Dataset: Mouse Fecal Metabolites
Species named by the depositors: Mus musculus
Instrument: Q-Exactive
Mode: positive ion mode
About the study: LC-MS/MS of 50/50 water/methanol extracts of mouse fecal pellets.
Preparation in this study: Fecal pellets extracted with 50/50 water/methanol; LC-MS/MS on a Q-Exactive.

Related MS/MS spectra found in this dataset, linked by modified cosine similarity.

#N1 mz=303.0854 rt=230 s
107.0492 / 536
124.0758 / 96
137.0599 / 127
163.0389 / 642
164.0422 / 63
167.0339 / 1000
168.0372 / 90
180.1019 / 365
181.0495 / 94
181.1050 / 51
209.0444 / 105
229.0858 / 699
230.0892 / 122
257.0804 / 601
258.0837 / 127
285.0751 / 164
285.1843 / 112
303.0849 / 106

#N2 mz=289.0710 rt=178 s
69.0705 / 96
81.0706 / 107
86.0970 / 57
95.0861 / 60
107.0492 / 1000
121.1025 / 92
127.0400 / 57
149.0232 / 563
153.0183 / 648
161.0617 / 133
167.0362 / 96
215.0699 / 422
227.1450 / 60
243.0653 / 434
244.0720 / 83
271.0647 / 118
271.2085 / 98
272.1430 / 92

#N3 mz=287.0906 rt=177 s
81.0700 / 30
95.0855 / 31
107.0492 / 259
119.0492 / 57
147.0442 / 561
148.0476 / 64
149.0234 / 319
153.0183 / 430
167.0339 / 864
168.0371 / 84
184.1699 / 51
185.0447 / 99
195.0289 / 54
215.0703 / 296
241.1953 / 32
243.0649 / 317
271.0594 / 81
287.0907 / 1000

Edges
N1 = N2 +CH2 (14.0143)
N2 = N3 +O -CH2 (1.9804)

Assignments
N2: Peaks explained: 243.0653 C14H11O4+, 153.0183 C7H5O4+, 149.0232 C8H5O3+, 107.0492 C7H7O+. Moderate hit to Dihydrokaempferol, C1(=O)c2c(O)cc(O)cc2OC(c2ccc(O)cc2)C1O; C15H12O6 as [M+H]+. The formula is firmer than the structure.
N1: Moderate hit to 3,5-dihydroxy-2-(4-hydroxyphenyl)-7-methoxy-2,3-dihydrochromen-4-one, COc1cc(O)c2c(c1)OC(c1ccc(O)cc1)C(O)C2=O; C16H14O6 as [M+H]+. The formula is firmer than the structure. The isomer COc1cc(O)c2c(c1)OC(c1ccc(O)cc1)C(=O)C2O fits about as well.
N3: N2 +CH2 -O, so C16H14O5 as [M+H]+; structure inferred from the neighbour only.
